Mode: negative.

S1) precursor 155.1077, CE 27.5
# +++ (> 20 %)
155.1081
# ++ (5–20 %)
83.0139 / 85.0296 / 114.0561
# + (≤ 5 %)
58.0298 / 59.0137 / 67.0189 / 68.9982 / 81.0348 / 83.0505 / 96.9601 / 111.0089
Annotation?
Composition C9H15O2-; not identified further. (p = 0.97).
Peak formulas, by exact mass: 59.0137: C2H3O2- loss of C7H12; 67.0189: C4H3O- loss of C5H12O; 68.9982: C3HO2- loss of C6H14; 81.0348: C5H5O- loss of C4H10O; 83.0139: C4H3O2- loss of C5H12; 83.0505: C5H7O- loss of C4H8O; 85.0296: C4H5O2- loss of C5H10; 155.1081: C9H15O2- precursor

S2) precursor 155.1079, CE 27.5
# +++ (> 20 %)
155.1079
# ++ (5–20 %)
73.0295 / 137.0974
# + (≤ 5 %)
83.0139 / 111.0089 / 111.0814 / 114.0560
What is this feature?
Composition C9H15O2-; not identified further. (p = 1.00).
Peak formulas, by exact mass: 73.0295: C3H5O2- loss of C6H10; 83.0139: C4H3O2- loss of C5H12; 111.0814: C7H11O- loss of C2H4O; 137.0974: C9H13O- loss of H2O; 155.1079: C9H15O2- precursor

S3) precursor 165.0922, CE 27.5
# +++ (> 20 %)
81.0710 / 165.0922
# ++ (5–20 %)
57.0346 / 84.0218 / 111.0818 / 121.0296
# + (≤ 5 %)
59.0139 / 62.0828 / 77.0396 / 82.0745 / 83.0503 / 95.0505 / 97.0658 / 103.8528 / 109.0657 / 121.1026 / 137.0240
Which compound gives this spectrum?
Composition C10H13O2-; not identified further. (p = 0.99).
Peak formulas, by exact mass: 57.0346: C3H5O-; 81.0710: C6H9- loss of C4H4O2; 111.0818: C7H11O- loss of C3H2O; 121.0296: C7H5O2- loss of C3H8; 165.0922: C10H13O2- precursor

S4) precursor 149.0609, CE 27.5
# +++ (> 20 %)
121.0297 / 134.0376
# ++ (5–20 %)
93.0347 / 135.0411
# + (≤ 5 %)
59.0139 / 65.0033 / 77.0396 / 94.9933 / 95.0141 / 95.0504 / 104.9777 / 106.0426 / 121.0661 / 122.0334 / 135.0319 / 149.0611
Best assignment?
Composition C9H9O2-; not identified further. (p = 1.00).
Peak formulas, by exact mass: 93.0347: C6H5O- loss of C3H4O; 121.0297: C7H5O2- loss of C2H4; 134.0376: C8H6O2-•; 149.0611: C9H9O2- precursor

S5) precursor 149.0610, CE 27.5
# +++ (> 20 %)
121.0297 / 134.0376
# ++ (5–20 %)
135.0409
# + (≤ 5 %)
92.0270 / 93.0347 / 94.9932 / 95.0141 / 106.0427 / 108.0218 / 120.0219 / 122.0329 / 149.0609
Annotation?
Composition C9H9O2-; not identified further. Class: Phenols. (p = 1.00).
Peak formulas, by exact mass: 121.0297: C7H5O2- loss of C2H4; 134.0376: C8H6O2-•; 149.0609: C9H9O2- precursor

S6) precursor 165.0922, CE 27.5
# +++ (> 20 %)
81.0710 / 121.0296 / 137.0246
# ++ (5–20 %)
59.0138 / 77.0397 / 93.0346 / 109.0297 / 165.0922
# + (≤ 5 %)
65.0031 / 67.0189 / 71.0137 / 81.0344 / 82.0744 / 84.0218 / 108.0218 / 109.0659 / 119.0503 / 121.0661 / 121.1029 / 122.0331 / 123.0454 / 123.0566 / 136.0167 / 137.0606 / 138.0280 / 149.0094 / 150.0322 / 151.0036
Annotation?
Composition C10H13O2-; not identified further. (p = 1.00).
Peak formulas, by exact mass: 59.0138: C2H3O2-; 77.0397: C6H5- loss of C4H8O2; 81.0710: C6H9- loss of C4H4O2; 93.0346: C6H5O- loss of C4H8O; 109.0297: C6H5O2- loss of C4H8; 121.0296: C7H5O2- loss of C3H8; 165.0922: C10H13O2- precursor

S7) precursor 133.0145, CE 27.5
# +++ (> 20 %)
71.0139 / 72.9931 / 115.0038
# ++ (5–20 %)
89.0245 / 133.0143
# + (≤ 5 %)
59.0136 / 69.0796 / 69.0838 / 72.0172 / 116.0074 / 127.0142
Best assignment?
Composition C4H5O5-; not identified further. Class: Hydroxy acids and derivatives. (p = 1.00).
Peak formulas, by exact mass: 71.0139: C3H3O2- loss of CH2O3; 72.9931: C2HO3- loss of C2H4O2; 89.0245: C3H5O3- loss of CO2; 115.0038: C4H3O4- loss of H2O; 133.0143: C4H5O5- precursor

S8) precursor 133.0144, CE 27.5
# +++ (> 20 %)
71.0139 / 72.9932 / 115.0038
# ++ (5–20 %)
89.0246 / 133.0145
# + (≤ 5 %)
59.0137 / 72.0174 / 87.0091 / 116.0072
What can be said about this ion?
Composition C4H5O5-; not identified further. Class: Hydroxy acids and derivatives. (p = 1.00).
Peak formulas, by exact mass: 71.0139: C3H3O2- loss of CH2O3; 72.9932: C2HO3- loss of C2H4O2; 89.0246: C3H5O3- loss of CO2; 115.0038: C4H3O4- loss of H2O; 133.0145: C4H5O5- precursor

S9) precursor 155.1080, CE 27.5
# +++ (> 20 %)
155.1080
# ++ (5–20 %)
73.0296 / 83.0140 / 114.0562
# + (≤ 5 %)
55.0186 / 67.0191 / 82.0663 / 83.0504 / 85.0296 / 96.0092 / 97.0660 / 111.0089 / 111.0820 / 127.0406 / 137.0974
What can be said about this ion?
Composition C9H15O2-; not identified further. Class: Fatty Acyls. (p = 1.00).
Peak formulas, by exact mass: 55.0186: C3H3O-; 67.0191: C4H3O- loss of C5H12O; 73.0296: C3H5O2- loss of C6H10; 83.0140: C4H3O2- loss of C5H12; 83.0504: C5H7O- loss of C4H8O; 85.0296: C4H5O2- loss of C5H10; 97.0660: C6H9O- loss of C3H6O; 111.0820: C7H11O- loss of C2H4O; 137.0974: C9H13O- loss of H2O; 155.1080: C9H15O2- precursor

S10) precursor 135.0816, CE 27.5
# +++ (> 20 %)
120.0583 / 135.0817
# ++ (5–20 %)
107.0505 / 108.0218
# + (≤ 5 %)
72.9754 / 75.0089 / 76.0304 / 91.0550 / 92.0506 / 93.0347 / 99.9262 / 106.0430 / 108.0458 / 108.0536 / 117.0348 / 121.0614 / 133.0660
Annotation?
C9H11O-; most likely C9H12O as [M-H]-. No structure assigned. (p = 0.96).
Peak formulas, by exact mass: 91.0550: C7H7- loss of C2H4O; 93.0347: C6H5O- loss of C3H6; 107.0505: C7H7O- loss of C2H4; 120.0583: C8H8O-•; 135.0817: C9H11O- precursor
Chance of each structure for C9H12O [M-H]-: 3-ethyl-5-methylphenol, CCc1cc(C)cc(O)c1 5%; 3-ethyl-4-methylphenol, CCc1cc(O)ccc1C 5%; 4-Ethyl-2-methylphenol, CCc1ccc(O)c(C)c1 5%; Mesitol, Cc1cc(C)c(O)c(C)c1 3%; 2-Ethyl-4-methylphenol, CCc1cc(C)ccc1O 3%; not listed 79%

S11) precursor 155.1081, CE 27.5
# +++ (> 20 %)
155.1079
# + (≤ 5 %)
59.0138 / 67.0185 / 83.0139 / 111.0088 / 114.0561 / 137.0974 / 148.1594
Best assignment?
Composition C9H15O2-; not identified further. (p = 1.00).
Peak formulas, by exact mass: 59.0138: C2H3O2- loss of C7H12; 67.0185: C4H3O- loss of C5H12O; 83.0139: C4H3O2- loss of C5H12; 137.0974: C9H13O- loss of H2O; 155.1079: C9H15O2- precursor

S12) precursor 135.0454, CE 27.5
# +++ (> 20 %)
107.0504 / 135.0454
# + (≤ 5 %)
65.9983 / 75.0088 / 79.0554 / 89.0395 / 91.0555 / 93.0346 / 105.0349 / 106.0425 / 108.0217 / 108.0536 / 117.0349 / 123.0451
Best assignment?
Composition C8H7O2-; not identified further. Class: Benzene and substituted derivatives. (p = 1.00).
Peak formulas, by exact mass: 79.0554: C6H7- loss of C2O2; 91.0555: C7H7- loss of CO2; 93.0346: C6H5O- loss of C2H2O; 107.0504: C7H7O- loss of CO; 135.0454: C8H7O2- precursor

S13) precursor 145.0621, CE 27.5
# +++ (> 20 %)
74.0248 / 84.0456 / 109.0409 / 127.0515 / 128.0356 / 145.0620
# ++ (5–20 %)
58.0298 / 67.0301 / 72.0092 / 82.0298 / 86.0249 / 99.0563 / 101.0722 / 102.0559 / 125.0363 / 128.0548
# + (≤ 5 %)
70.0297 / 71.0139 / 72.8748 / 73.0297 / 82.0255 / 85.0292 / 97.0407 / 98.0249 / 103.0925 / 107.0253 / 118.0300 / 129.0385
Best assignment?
Neutral formula C5H10N2O3 ([M-H]-); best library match Glutamine, SMILES C(=O)(O)C(N)CCC(=N)O. The isomer Ala-gly (CC(N)C(=O)NCC(=O)O) fits about as well.
Peak formulas, by exact mass: 58.0298: C2H4NO- loss of C3H5NO2; 72.0092: C2H2NO2- loss of C3H7NO; 74.0248: C2H4NO2- loss of C3H5NO; 84.0456: C4H6NO- loss of CH3NO2; 98.0249: C4H4NO2- loss of CH5NO; 101.0722: C4H9N2O- loss of CO2; 109.0409: C5H5N2O- loss of 2 H2O; 127.0515: C5H7N2O2- loss of H2O; 128.0356: C5H6NO3- loss of NH3; 145.0620: C5H9N2O3- precursor

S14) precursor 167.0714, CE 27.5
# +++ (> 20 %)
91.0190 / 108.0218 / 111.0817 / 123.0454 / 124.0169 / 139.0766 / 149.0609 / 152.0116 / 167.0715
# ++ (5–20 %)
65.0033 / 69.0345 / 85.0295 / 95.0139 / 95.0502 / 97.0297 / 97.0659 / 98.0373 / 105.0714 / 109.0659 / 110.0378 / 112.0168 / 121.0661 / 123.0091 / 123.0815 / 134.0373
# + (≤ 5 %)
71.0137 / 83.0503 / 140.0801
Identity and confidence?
Composition C9H11O3-; not identified further. (p = 1.00).
Peak formulas, by exact mass: 65.0033: C4HO-; 69.0345: C4H5O- loss of C5H6O2; 71.0137: C3H3O2- loss of C6H8O; 83.0503: C5H7O- loss of C4H4O2; 85.0295: C4H5O2- loss of C5H6O; 95.0139: C5H3O2- loss of C4H8O; 95.0502: C6H7O- loss of C3H4O2; 97.0297: C5H5O2- loss of C4H6O; 97.0659: C6H9O- loss of C3H2O2; 105.0714: C8H9- loss of CH2O3; 108.0218: C6H4O2-•; 109.0659: C7H9O- loss of C2H2O2; 111.0817: C7H11O- loss of C2O2; 112.0168: C5H4O3-•; 121.0661: C8H9O- loss of CH2O2; 123.0454: C7H7O2- loss of C2H4O; 123.0815: C8H11O- loss of CO2; 124.0169: C6H4O3-•; 139.0766: C8H11O2- loss of CO; 149.0609: C9H9O2- loss of H2O; 167.0715: C9H11O3- precursor

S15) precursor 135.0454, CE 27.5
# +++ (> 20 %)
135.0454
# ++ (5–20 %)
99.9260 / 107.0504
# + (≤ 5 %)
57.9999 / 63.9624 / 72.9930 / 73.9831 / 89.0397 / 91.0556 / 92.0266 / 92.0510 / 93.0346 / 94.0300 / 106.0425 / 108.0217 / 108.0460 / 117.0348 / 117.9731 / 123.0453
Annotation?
Composition C8H7O2-; not identified further. (p = 1.00).
Peak formulas, by exact mass: 89.0397: C7H5- loss of CH2O2; 91.0556: C7H7- loss of CO2; 93.0346: C6H5O- loss of C2H2O; 106.0425: C7H6O-•; 107.0504: C7H7O- loss of CO; 108.0217: C6H4O2-•; 117.0348: C8H5O- loss of H2O; 135.0454: C8H7O2- precursor

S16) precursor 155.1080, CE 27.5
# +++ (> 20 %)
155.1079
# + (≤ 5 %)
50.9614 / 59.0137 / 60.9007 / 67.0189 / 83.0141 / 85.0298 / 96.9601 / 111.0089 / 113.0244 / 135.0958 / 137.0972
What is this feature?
Composition C9H15O2-; not identified further. (p = 1.00).
Peak formulas, by exact mass: 59.0137: C2H3O2- loss of C7H12; 67.0189: C4H3O- loss of C5H12O; 83.0141: C4H3O2- loss of C5H12; 85.0298: C4H5O2- loss of C5H10; 137.0972: C9H13O- loss of H2O; 155.1079: C9H15O2- precursor

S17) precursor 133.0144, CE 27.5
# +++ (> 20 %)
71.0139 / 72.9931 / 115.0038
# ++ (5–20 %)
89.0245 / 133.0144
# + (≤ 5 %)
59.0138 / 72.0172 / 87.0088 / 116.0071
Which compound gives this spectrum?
Composition C4H5O5-; not identified further. (p = 1.00).
Peak formulas, by exact mass: 71.0139: C3H3O2- loss of CH2O3; 72.9931: C2HO3- loss of C2H4O2; 89.0245: C3H5O3- loss of CO2; 115.0038: C4H3O4- loss of H2O; 133.0144: C4H5O5- precursor

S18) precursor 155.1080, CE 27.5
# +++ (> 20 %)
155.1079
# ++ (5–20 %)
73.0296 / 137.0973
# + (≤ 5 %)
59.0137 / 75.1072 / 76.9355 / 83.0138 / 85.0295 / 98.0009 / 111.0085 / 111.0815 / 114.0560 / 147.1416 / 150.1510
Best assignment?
Composition C9H15O2-; not identified further. Class: Fatty Acyls. (p = 1.00).
Peak formulas, by exact mass: 59.0137: C2H3O2- loss of C7H12; 73.0296: C3H5O2- loss of C6H10; 83.0138: C4H3O2- loss of C5H12; 85.0295: C4H5O2- loss of C5H10; 111.0815: C7H11O- loss of C2H4O; 137.0973: C9H13O- loss of H2O; 155.1079: C9H15O2- precursor

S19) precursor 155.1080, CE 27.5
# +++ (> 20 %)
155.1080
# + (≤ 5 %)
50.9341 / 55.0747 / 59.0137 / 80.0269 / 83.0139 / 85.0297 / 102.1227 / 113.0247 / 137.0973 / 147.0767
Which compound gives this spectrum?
Composition C9H15O2-; not identified further. (p = 1.00).
Peak formulas, by exact mass: 59.0137: C2H3O2- loss of C7H12; 80.0269: C5H4O-•; 83.0139: C4H3O2- loss of C5H12; 85.0297: C4H5O2- loss of C5H10; 137.0973: C9H13O- loss of H2O; 155.1080: C9H15O2- precursor

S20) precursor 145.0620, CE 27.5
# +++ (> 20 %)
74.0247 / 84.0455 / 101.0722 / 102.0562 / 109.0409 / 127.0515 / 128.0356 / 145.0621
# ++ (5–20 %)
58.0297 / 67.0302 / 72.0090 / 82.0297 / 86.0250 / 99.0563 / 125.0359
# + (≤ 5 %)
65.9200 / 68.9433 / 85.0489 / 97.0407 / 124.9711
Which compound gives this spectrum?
Putatively Glutamine (C5H10N2O3, [M-H]-): N=C(O)CCC(N)C(=O)O. (Organic acids and derivatives > Carboxylic acids and derivatives).
Peak formulas, by exact mass: 58.0297: C2H4NO- loss of C3H5NO2; 67.0302: C3H3N2- loss of C2H6O3; 72.0090: C2H2NO2- loss of C3H7NO; 74.0247: C2H4NO2- glycinate; 82.0297: C4H4NO- loss of CH5NO2; 84.0455: C4H6NO- loss of CH3NO2; 86.0250: C3H4NO2- loss of C2H5NO; 97.0407: C4H5N2O- loss of CH4O2; 99.0563: C4H7N2O- loss of CH2O2; 101.0722: C4H9N2O- loss of CO2; 102.0562: C4H8NO2- loss of HNCO; 109.0409: C5H5N2O- loss of 2 H2O; 127.0515: C5H7N2O2- loss of H2O; 128.0356: C5H6NO3- loss of NH3; 145.0621: C5H9N2O3- precursor

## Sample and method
Organism listed for the study: Leonurus japonicus
Mass spectrometer: Q Exactive
Study: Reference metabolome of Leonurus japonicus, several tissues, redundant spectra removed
